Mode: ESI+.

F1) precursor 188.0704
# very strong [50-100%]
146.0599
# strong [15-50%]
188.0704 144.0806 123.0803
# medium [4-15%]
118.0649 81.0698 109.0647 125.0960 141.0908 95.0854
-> The ion is C11H10NO2+. Elutes at 0.8 min.
Annotated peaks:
- 188.0704 = precursor
- 146.0599 = C9H8NO+ (C2H2O lost)
- 144.0806 = C10H10N+ (CO2 lost)
- 118.0649 = C8H8N+ (C3H2O2 lost)

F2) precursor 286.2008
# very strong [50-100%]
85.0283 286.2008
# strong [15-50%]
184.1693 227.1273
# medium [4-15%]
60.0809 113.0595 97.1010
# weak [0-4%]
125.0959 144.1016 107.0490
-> Level 3: CAR 8:1 | C15H27NO4 | [M+H]+. The chain is known only by its carbons and double bonds. Elutes at 3.6 min.
Annotated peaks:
- 286.2008 = precursor
- 227.1273 = C12H19O4+ (C3H9N lost)
- 184.1693 = C11H22NO+
- 113.0595 = C6H9O2+
- 97.1010 = C7H13+
- 85.0283 = C4H5O2+
- 60.0809 = C3H10N+

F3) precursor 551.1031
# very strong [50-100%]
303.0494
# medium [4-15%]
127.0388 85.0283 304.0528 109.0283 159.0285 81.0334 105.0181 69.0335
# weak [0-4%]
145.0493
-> Neutral formula C24H22O15 ([M+H]+); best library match Quercetin 3-O-malonylglucoside, SMILES O=C(O)CC(=O)OCC1OC(Oc2c(-c3ccc(O)c(O)c3)oc3cc(O)cc(O)c3c2=O)C(O)C(O)C1O. Stereochemistry is not determined. Compound class: Phenylpropanoids and polyketides > Flavonoids. Elutes at 3.4 min.
Annotated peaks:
- 303.0494 = C15H11O7+
- 159.0285 = C6H7O5+
- 145.0493 = C6H9O4+
- 127.0388 = C6H7O3+
- 109.0283 = C6H5O2+
- 105.0181 = C3H5O4+
- 85.0283 = C4H5O2+
- 81.0334 = C5H5O+
- 69.0335 = C4H5O+

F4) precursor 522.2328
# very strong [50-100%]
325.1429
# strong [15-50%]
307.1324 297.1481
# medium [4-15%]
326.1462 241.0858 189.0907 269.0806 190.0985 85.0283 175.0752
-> Likely formula C26H32O10 ([M+NH4]+, ion C26H36NO10+). Elutes at 3.0 min.
Annotated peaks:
- 325.1429 = C20H21O4+
- 297.1481 = C19H21O3+
- 269.0806 = C16H13O4+
- 241.0858 = C15H13O3+
- 189.0907 = C12H13O2+
- 175.0752 = C11H11O2+
- 85.0283 = C4H5O2+

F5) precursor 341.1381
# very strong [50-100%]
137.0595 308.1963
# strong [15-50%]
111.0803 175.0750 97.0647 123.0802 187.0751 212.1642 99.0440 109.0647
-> The ion is C20H21O5+. Elutes at 3.8 min.
Annotated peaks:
- 187.0751 = C12H11O2+
- 175.0750 = C11H11O2+
- 137.0595 = C8H9O2+
- 123.0802 = C8H11O+
- 111.0803 = C7H11O+
- 109.0647 = C7H9O+
- 99.0440 = C5H7O2+
- 97.0647 = C6H9O+
Candidates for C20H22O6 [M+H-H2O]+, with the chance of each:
- Dehydrodiconiferyl alcohol, COc1cc(C2Oc3c(OC)cc(C=CCO)cc3C2CO)ccc1O (0.15)
- pinoresinol, COc1cc(C2OCC3C(c4ccc(O)c(OC)c4)OCC23)ccc1O (0.11)
- other (0.74)

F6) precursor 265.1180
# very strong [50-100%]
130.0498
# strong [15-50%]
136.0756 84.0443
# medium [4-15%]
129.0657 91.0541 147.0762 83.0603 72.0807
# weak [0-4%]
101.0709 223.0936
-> Level 2: Phenylacetylglutamine | C13H16N2O4 | [M+H]+ | NC(=O)CCC(NC(=O)Cc1ccccc1)C(=O)O. Compound class: Organic acids and derivatives / Carboxylic acids and derivatives. Elutes at 1.7 min.
Annotated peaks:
- 147.0762 = C5H11N2O3+ (piece *NC(CCC(N)=O)C(=O)O)
- 136.0756 = C8H10NO+ (piece *NC(=O)Cc1ccccc1)
- 130.0498 = C5H8NO3+ (piece *C(CCC(N)=O)C(=O)O)
- 129.0657 = C5H9N2O2+
- 101.0709 = C4H9N2O+
- 91.0541 = C7H7+ benzyl/tropylium
- 84.0443 = C4H6NO+
- 83.0603 = C4H7N2+

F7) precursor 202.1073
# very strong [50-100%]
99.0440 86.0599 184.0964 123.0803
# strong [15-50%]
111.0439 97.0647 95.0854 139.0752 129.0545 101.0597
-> The ion is C9H16NO4+. Elutes at 0.7 min.
Annotated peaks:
- 184.0964 = C9H14NO3+ (H2O lost)
- 139.0752 = C8H11O2+ (CH5NO2 lost)
- 129.0545 = C6H9O3+ (C3H7NO lost)
- 123.0803 = C8H11O+ (CH5NO3 lost)
- 111.0439 = C6H7O2+ (C3H9NO2 lost)
- 101.0597 = C5H9O2+
- 99.0440 = C5H7O2+
- 97.0647 = C6H9O+
- 95.0854 = C7H11+
- 86.0599 = C4H8NO+

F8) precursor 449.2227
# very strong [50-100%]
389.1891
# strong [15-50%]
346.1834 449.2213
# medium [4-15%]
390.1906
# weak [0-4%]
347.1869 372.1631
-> Unknown. Elutes at 1.7 min.

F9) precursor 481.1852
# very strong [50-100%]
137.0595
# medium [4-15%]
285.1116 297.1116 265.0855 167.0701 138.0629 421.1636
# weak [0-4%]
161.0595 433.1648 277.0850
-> The ion is C27H29O8+. Elutes at 3.4 min.
Annotated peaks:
- 421.1636 = C25H25O6+ (C2H4O2 lost)
- 297.1116 = C18H17O4+
- 285.1116 = C17H17O4+
- 265.0855 = C17H13O3+
- 167.0701 = C9H11O3+
- 137.0595 = C8H9O2+

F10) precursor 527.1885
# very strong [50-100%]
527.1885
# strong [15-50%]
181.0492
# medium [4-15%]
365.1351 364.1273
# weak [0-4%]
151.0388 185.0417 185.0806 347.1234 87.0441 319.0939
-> Likely formula C26H32O10 ([M+Na]+, ion C26H32NaO10+). Elutes at 3.1 min.
Annotated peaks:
- 527.1885 = precursor
- 365.1351 = C20H22NaO5+
- 364.1273 = C20H21NaO5+•
- 319.0939 = C18H16NaO4+
- 185.0806 = C9H13O4+
- 185.0417 = C6H10NaO5+
- 181.0492 = C9H9O4+
- 151.0388 = C8H7O3+
- 87.0441 = C4H7O2+
Candidates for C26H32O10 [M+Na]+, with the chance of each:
- Myricatomentoside I, COc1c2ccc(c1OC1OC(CO)C(O)C(O)C1O)CCCCC(=O)CCc1ccc(O)c(c1)O2 (0.20)
- Tripterycoside C, CC(C)c1cc2c(c(OC3OC(CO)C(O)C(O)C3O)c1O)C1(C)CCC3=C(COC3=O)C1CC2=O (0.05)
- other (0.75)

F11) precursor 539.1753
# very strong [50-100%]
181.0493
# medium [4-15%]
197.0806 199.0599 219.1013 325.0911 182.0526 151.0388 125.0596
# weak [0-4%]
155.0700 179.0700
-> Likely formula C25H30O13 ([M+H]+, ion C25H31O13+). Elutes at 3.3 min.
Annotated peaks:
- 325.0911 = C15H17O8+
- 219.1013 = C13H15O3+
- 199.0599 = C9H11O5+
- 197.0806 = C10H13O4+
- 181.0493 = C9H9O4+
- 151.0388 = C8H7O3+
- 125.0596 = C7H9O2+
Candidates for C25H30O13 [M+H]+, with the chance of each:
- COc1cc(C(=O)CCO)ccc1OC1OC(COC(=O)c2cc(OC)c(O)c(OC)c2)C(O)C(O)C1O (in silico) (0.09)
- COc1cc(C(=O)CCOC2OC(COC(=O)c3cc(OC)c(O)c(OC)c3)C(O)C(O)C2O)ccc1O (in silico) (0.03)
- other (0.88)

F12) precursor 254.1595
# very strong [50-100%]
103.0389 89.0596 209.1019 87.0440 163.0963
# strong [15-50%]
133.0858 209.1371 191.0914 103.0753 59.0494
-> Likely formula C10H20O6 ([M+NH4]+, ion C10H24NO6+). Elutes at 0.6 min.
Annotated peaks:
- 209.1371 = C9H21O5+ (CH3NO lost)
- 209.1019 = C8H17O6+ (C2H7N lost)
- 191.0914 = C8H15O5+ (C2H9NO lost)
- 163.0963 = C7H15O4+ (C3H9NO2 lost)
- 133.0858 = C6H13O3+
- 103.0753 = C5H11O2+
- 103.0389 = C4H7O3+
- 89.0596 = C4H9O2+
- 87.0440 = C4H7O2+
- 59.0494 = C3H7O+

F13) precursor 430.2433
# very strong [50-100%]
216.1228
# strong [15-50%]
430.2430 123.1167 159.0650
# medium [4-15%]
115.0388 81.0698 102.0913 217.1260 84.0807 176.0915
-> The ion is C21H36NO8+. Likely class: Carboxylic acids and derivatives. Elutes at 3.4 min.
Annotated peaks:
- 430.2430 = precursor
- 216.1228 = C10H18NO4+
- 176.0915 = C7H14NO4+
- 159.0650 = C7H11O4+
- 123.1167 = C9H15+
- 115.0388 = C5H7O3+
- 102.0913 = C5H12NO+
- 84.0807 = C5H10N+
- 81.0698 = C6H9+

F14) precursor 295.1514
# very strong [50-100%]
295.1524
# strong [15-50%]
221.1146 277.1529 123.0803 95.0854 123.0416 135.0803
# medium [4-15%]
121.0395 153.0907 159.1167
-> The ion is C14H24NaO5+. Another ion of the same compound would help confirm this. Elutes at 3.5 min.
Annotated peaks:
- 295.1524 = precursor
- 221.1146 = C11H18NaO3+ (C3H6O2 lost)
- 159.1167 = C12H15+
- 153.0907 = C9H13O2+
- 135.0803 = C9H11O+
- 123.0803 = C8H11O+
- 123.0416 = C5H8NaO2+
- 95.0854 = C7H11+

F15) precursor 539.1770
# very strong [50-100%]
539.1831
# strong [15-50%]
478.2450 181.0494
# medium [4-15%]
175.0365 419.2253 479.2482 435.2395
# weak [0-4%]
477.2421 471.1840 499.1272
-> Not annotated. Elutes at 2.7 min.

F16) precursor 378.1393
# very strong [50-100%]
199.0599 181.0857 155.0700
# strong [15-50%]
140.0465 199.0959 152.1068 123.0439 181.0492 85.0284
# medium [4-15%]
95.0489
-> The ion is C15H24NO10+. Likely class: Tannins. Elutes at 0.7 min.
Annotated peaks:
- 199.0959 = C10H15O4+
- 199.0599 = C9H11O5+
- 181.0857 = C10H13O3+
- 181.0492 = C9H9O4+
- 155.0700 = C8H11O3+
- 152.1068 = C9H14NO+
- 140.0465 = C7H8O3+•
- 123.0439 = C7H7O2+
- 95.0489 = C6H7O+
- 85.0284 = C4H5O2+

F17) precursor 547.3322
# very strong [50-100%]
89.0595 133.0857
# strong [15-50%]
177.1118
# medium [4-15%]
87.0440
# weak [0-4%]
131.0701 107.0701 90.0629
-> The ion is C24H51O13+. Elutes at 3.2 min.
Annotated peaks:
- 177.1118 = C8H17O4+
- 133.0857 = C6H13O3+
- 89.0595 = C4H9O2+
- 87.0440 = C4H7O2+

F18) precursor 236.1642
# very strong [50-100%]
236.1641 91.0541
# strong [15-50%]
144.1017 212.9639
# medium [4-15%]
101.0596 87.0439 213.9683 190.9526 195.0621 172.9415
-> The ion is C14H22NO2+. Elutes at 1.0 min.
Annotated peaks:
- 236.1641 = precursor
- 144.1017 = C7H14NO2+ (C7H8 lost)
- 101.0596 = C5H9O2+
- 91.0541 = C7H7+
- 87.0439 = C4H7O2+

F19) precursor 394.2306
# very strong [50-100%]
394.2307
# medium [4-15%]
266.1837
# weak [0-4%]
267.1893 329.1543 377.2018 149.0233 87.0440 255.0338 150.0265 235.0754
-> The ion is C18H33N3NaO5+. Elutes at 2.8 min.
Annotated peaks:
- 394.2307 = precursor
- 266.1837 = C12H25N3NaO2+
- 150.0265 = C4H5N3NaO2+
- 149.0233 = C8H5O3+
- 87.0440 = C4H7O2+

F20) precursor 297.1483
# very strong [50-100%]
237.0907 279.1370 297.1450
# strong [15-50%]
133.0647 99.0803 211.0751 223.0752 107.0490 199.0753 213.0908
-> Unassigned. Elutes at 3.7 min.

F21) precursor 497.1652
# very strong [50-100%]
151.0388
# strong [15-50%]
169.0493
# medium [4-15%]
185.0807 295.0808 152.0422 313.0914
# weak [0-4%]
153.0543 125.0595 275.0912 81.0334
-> The ion is C23H29O12+. Elutes at 3.7 min.
Annotated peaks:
- 313.0914 = C14H17O8+
- 295.0808 = C14H15O7+
- 185.0807 = C9H13O4+
- 169.0493 = C8H9O4+
- 151.0388 = C8H7O3+

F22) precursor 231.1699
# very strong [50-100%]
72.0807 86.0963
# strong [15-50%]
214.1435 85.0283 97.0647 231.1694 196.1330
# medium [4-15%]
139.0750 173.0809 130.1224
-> Likely formula C11H22N2O3 ([M+H]+, ion C11H23N2O3+). Elutes at 0.7 min.
Annotated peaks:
- 231.1694 = precursor
- 214.1435 = C11H20NO3+ (NH3 lost)
- 196.1330 = C11H18NO2+ (H2O + NH3 lost)
- 139.0750 = C8H11O2+ (C3H12N2O lost)
- 130.1224 = C7H16NO+
- 97.0647 = C6H9O+
- 86.0963 = C5H12N+
- 85.0283 = C4H5O2+
- 72.0807 = C4H10N+

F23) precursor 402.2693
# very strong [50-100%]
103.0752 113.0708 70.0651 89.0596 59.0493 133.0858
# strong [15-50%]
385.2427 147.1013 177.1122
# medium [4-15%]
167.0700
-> The ion is C17H40NO9+. Likely class: Organooxygen compounds. Elutes at 3.1 min.
Annotated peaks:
- 385.2427 = C17H37O9+ (NH3 lost)
- 177.1122 = C8H17O4+
- 167.0700 = C9H11O3+
- 147.1013 = C7H15O3+
- 133.0858 = C6H13O3+
- 103.0752 = C5H11O2+
- 89.0596 = C4H9O2+
- 59.0493 = C3H7O+

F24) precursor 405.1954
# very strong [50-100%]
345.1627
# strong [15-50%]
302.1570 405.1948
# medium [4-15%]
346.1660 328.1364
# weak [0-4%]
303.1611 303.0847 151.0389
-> No confident match or formula. Elutes at 1.1 min.

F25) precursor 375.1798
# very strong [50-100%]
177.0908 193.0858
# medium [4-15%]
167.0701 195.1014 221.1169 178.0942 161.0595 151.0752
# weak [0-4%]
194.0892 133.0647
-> The ion is C21H27O6+. Elutes at 3.4 min.
Annotated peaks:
- 221.1169 = C13H17O3+
- 195.1014 = C11H15O3+
- 193.0858 = C11H13O3+
- 177.0908 = C11H13O2+
- 167.0701 = C9H11O3+
- 161.0595 = C10H9O2+
- 151.0752 = C9H11O2+

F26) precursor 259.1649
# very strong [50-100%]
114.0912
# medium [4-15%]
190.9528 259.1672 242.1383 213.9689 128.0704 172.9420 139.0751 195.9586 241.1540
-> Likely formula C12H22N2O4 ([M+H]+, ion C12H23N2O4+). Likely class: Fatty Acyls. Elutes at 1.3 min.
Annotated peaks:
- 259.1672 = precursor
- 242.1383 = C12H20NO4+ (NH3 lost)
- 241.1540 = C12H21N2O3+ (H2O lost)
- 139.0751 = C8H11O2+
- 128.0704 = C6H10NO2+
- 114.0912 = C6H12NO+
Candidates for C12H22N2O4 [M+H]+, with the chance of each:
- NC(=O)CCCCC(=O)NCCCCCC(=O)O (in silico) (0.11)
- other (0.89)

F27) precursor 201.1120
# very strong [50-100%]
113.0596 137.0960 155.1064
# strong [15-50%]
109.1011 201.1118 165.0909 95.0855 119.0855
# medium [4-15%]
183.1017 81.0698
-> The ion is C10H17O4+. Possibly formed in the source. Elutes at 3.1 min.
Annotated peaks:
- 201.1118 = precursor
- 183.1017 = C10H15O3+ (H2O lost)
- 165.0909 = C10H13O2+ (2 H2O lost)
- 155.1064 = C9H15O2+ (CH2O2 lost)
- 137.0960 = C9H13O+ (CH2O2 + H2O lost)
- 119.0855 = C9H11+ (CH6O4 lost)
- 113.0596 = C6H9O2+ (C4H8O2 lost)
- 109.1011 = C8H13+ (C2H4O4 lost)
- 95.0855 = C7H11+
- 81.0698 = C6H9+

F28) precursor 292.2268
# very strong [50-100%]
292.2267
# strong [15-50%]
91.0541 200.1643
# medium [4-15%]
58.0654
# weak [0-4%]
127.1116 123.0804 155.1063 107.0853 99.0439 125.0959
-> The ion is C18H30NO2+. Elutes at 3.7 min.
Annotated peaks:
- 292.2267 = precursor
- 200.1643 = C11H22NO2+ (C7H8 lost)
- 155.1063 = C9H15O2+
- 127.1116 = C8H15O+
- 125.0959 = C8H13O+
- 123.0804 = C8H11O+
- 107.0853 = C8H11+
- 99.0439 = C5H7O2+
- 91.0541 = C7H7+
- 58.0654 = C3H8N+

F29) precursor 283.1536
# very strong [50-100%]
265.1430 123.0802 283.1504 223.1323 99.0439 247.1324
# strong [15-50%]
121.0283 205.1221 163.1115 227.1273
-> Not annotated. Elutes at 3.8 min.

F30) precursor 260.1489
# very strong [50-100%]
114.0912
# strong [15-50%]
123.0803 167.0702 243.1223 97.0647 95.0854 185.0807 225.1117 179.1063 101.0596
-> The ion is C12H22NO5+. Elutes at 2.6 min.
Annotated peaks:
- 243.1223 = C12H19O5+ (NH3 lost)
- 225.1117 = C12H17O4+ (H2O + NH3 lost)
- 185.0807 = C9H13O4+ (C3H9NO lost)
- 179.1063 = C11H15O2+ (CH7NO3 lost)
- 167.0702 = C9H11O3+ (C3H11NO2 lost)
- 123.0803 = C8H11O+
- 114.0912 = C6H12NO+
- 101.0596 = C5H9O2+
- 97.0647 = C6H9O+
- 95.0854 = C7H11+

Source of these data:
Source given for the study: built environment
Acquired on: Q Exactive
This injection: extract: 50% ethanol; surface location: floor_by_exit; material: cloth surface swab; setting: research building; method: C18 positive ESI Q Exactive Plus
Title: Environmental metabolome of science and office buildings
